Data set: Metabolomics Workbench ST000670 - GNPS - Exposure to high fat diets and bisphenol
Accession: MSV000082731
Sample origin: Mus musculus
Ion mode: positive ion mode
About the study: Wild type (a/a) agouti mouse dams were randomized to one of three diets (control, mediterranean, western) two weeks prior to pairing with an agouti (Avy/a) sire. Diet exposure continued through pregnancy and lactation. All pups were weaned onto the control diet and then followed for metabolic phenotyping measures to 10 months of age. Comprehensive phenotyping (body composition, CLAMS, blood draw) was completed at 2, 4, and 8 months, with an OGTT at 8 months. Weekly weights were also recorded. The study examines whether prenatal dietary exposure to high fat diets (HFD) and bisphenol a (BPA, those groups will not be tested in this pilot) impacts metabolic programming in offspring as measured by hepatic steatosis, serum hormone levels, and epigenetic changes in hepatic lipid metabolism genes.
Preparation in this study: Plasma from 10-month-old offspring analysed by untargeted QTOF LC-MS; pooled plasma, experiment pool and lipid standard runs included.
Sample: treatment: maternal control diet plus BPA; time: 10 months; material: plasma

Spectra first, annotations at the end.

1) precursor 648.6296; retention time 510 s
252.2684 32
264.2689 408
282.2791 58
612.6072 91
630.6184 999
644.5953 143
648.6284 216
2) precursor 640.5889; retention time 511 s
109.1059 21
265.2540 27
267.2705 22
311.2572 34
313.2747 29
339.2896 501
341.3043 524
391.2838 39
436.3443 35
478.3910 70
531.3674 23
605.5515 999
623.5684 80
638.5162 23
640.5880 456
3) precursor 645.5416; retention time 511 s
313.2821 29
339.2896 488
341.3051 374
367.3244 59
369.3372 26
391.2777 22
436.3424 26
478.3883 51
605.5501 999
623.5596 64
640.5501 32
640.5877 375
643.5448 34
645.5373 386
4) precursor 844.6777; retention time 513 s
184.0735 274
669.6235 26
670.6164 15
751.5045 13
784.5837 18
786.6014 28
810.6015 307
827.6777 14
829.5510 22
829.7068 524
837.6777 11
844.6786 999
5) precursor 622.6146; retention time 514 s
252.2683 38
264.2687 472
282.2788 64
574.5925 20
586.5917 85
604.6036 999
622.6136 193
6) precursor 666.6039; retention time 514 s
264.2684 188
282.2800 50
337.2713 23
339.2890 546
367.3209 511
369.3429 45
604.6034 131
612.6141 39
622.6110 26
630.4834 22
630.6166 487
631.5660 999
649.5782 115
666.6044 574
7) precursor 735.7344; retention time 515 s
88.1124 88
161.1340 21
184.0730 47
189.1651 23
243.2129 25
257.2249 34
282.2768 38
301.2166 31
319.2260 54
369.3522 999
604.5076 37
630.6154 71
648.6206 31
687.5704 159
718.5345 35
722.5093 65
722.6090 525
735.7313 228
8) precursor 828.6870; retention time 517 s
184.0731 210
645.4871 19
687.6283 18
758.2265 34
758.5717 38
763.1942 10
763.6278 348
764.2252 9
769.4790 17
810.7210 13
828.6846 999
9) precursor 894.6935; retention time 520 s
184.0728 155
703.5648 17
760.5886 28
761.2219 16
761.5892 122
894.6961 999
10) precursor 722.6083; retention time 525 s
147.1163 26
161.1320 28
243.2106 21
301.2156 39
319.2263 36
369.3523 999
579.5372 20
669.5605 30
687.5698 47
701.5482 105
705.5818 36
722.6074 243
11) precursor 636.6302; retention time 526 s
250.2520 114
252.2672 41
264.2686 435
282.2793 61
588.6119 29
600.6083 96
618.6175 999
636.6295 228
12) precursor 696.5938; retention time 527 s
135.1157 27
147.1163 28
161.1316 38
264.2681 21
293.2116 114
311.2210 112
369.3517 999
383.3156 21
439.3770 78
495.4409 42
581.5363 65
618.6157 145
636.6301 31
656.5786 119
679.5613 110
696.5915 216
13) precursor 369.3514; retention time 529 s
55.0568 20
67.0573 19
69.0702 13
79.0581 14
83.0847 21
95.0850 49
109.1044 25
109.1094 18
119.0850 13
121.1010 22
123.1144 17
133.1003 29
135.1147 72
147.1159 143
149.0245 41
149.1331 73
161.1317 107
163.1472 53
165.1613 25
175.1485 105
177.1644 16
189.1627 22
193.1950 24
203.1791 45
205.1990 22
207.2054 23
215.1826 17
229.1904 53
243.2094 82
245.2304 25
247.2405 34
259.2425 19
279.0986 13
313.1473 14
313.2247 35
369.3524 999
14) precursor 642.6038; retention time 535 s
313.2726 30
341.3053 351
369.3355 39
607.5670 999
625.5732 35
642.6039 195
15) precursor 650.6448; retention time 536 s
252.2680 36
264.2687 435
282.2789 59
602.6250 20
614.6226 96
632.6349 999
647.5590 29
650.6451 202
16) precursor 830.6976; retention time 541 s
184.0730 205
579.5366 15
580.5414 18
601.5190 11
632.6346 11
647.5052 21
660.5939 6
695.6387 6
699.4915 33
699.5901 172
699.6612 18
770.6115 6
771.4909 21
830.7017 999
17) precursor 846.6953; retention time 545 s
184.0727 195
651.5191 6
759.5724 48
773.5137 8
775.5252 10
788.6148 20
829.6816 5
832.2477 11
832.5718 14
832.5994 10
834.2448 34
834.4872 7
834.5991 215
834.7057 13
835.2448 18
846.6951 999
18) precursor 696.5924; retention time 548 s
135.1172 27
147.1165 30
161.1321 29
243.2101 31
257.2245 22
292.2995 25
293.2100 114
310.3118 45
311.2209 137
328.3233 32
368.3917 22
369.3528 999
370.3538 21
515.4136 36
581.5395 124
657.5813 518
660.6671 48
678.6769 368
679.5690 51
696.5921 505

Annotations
1 (648.6296): [M+H]+ of Cer 18:1;O2/24:1, C42H81NO3 (rule-based lipid annotation).
Peak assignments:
- 264.2689 = C18H34N+
- 282.2791 = C18H36NO+
- 612.6072 = C42H78NO+ (2 H2O lost)
- 630.6184 = C42H80NO2+ (H2O lost)
- 648.6284 = C42H82NO3+ precursor
2 (640.5889): Level 3: DG 18:0_18:1 | C39H74O5 | [M+NH4]+. Double-bond positions are not determined.
Peak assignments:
- 339.2896 = C21H39O3+
- 341.3043 = C21H41O3+
- 605.5515 = C39H73O4+ (H2O + NH3 lost)
- 640.5880 = C39H78NO5+ precursor
3 (645.5416): Likely formula C39H74O5 ([M+Na]+, ion C39H74NaO5+). Class: Glycerolipids.
Peak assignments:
- 341.3051 = C21H41O3+
- 645.5373 = C39H74NaO5+ precursor
4 (844.6777): Level 3: PC 40:1 | C48H94NO8P | [M+H]+.
Peak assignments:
- 184.0735 = C5H15NO4P+
- 669.6235 = C45H81O3+ (C3H14NO5P lost)
- 786.6014 = C44H85NO8P+ (C4H10 lost)
- 844.6786 = C48H95NO8P+ precursor
5 (622.6146): Head-group and chain ions give ceramide: Cer 18:1;O2/22:0, C40H79NO3, [M+H]+.
Peak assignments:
- 264.2687 = C18H34N+
- 282.2788 = C18H36NO+
- 586.5917 = C40H76NO+ (2 H2O lost)
- 604.6036 = C40H78NO2+ (H2O lost)
- 622.6136 = C40H80NO3+ precursor
6 (666.6039): Lipid: DG 18:1_20:1 (C41H76O5, [M+NH4]+).
Peak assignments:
- 264.2684 = C18H34N+
- 282.2800 = C18H36NO+
- 339.2890 = C21H39O3+
- 367.3209 = C23H43O3+
- 604.6034 = C40H78NO2+ (CH2O3 lost)
- 631.5660 = C41H75O4+ (H2O + NH3 lost)
- 649.5782 = C41H77O5+ (NH3 lost)
- 666.6044 = C41H80NO5+ precursor
7 (735.7344): Unknown.
8 (828.6870): Lipid: PC O-40:2 (C48H94NO7P, [M+H]+).
Peak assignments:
- 184.0731 = C5H15NO4P+
- 645.4871 = C36H70O7P+ (C12H25N lost)
- 687.6283 = C45H83O4+ (C3H12NO3P lost)
- 828.6846 = C48H95NO7P+ precursor
9 (894.6935): Lipid: PC 44:4 (C52H96NO8P, [M+H]+).
Peak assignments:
- 184.0728 = C5H15NO4P+
- 703.5648 = C40H80O7P+ (C12H17NO lost)
- 760.5886 = C42H83NO8P+ (C10H14 lost)
- 894.6961 = C52H97NO8P+ precursor
10 (722.6083): Lipid CE 20:4;O2 (C47H76O4, [M+NH4]+); chains and positions are not fixed. (p = 0.92).
Peak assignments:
- 369.3523 = C27H45+
- 687.5698 = C47H75O3+ (H2O + NH3 lost)
- 722.6074 = C47H80NO4+ precursor
11 (636.6302): Head-group and chain ions give ceramide: Cer 18:1;O2/23:0, C41H81NO3, [M+H]+.
Peak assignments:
- 250.2520 = C17H32N+
- 252.2672 = C17H34N+
- 264.2686 = C18H34N+
- 282.2793 = C18H36NO+
- 600.6083 = C41H78NO+ (2 H2O lost)
- 618.6175 = C41H80NO2+ (H2O lost)
- 636.6295 = C41H82NO3+ precursor
12 (696.5938): Likely formula C45H74O4 ([M+NH4]+, ion C45H78NO4+). (p = 0.96).
Peak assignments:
- 293.2116 = C18H29O3+
- 311.2210 = C18H31O4+
- 369.3517 = C27H45+
- 439.3770 = C27H51O4+
- 495.4409 = C31H59O4+
- 656.5786 = C43H76O4+•
- 679.5613 = C45H75O4+ (NH3 lost)
- 696.5915 = C45H78NO4+ precursor
13 (369.3514): Composition C27H45+; not identified further. Class: Steroids and steroid derivatives. (p = 1.00).
Peak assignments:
- 69.0702 = C5H9+
- 83.0847 = C6H11+
- 95.0850 = C7H11+
- 119.0850 = C9H11+
- 121.1010 = C9H13+
- 133.1003 = C10H13+
- 147.1159 = C11H15+
- 149.1331 = C11H17+
- 161.1317 = C12H17+
- 163.1472 = C12H19+
- 175.1485 = C13H19+ (C14H26 lost)
- 177.1644 = C13H21+ (C14H24 lost)
- 189.1627 = C14H21+ (C13H24 lost)
- 193.1950 = C14H25+ (C13H20 lost)
- 203.1791 = C15H23+ (C12H22 lost)
- 243.2094 = C18H27+ (C9H18 lost)
- 247.2405 = C18H31+ (C9H14 lost)
- 259.2425 = C19H31+ (C8H14 lost)
- 369.3524 = C27H45+ precursor
14 (642.6038): Head-group and chain ions give diacylglycerol: DG 18:0_18:0, C39H76O5, [M+NH4]+.
Peak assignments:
- 341.3053 = C21H41O3+
- 607.5670 = C39H75O4+ (H2O + NH3 lost)
- 642.6039 = C39H80NO5+ precursor
15 (650.6448): Cer 18:1;O2/24:0, C42H83NO3, [M+H]+; ceramide by its class-specific fragments.
Peak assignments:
- 264.2687 = C18H34N+
- 282.2789 = C18H36NO+
- 614.6226 = C42H80NO+ (2 H2O lost)
- 632.6349 = C42H82NO2+ (H2O lost)
- 650.6451 = C42H84NO3+ precursor
16 (830.6976): ether phosphatidylcholine; PC O-40:1; C48H96NO7P; [M+H]+.
Peak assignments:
- 184.0730 = C5H15NO4P+
- 579.5366 = C37H71O4+
- 632.6346 = C42H82NO2+ (C6H15O5P lost)
- 647.5052 = C36H72O7P+ (C12H25N lost)
- 830.7017 = C48H97NO7P+ precursor
17 (846.6953): Level 3: PC 40:0 | C48H96NO8P | [M+H]+. Only the total of carbons and double bonds is known.
Peak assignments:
- 184.0727 = C5H15NO4P+
- 788.6148 = C44H87NO8P+ (C4H10 lost)
- 846.6951 = C48H97NO8P+ precursor
18 (696.5924): Likely formula C45H74O4 ([M+NH4]+, ion C45H78NO4+). Class: Steroids and steroid derivatives. (p = 0.91).
Peak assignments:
- 293.2100 = C18H29O3+
- 310.3118 = C20H40NO+
- 311.2209 = C18H31O4+
- 369.3528 = C27H45+
- 657.5813 = C43H77O4+ (C2HN lost)
- 679.5690 = C45H75O4+ (NH3 lost)
- 696.5921 = C45H78NO4+ precursor
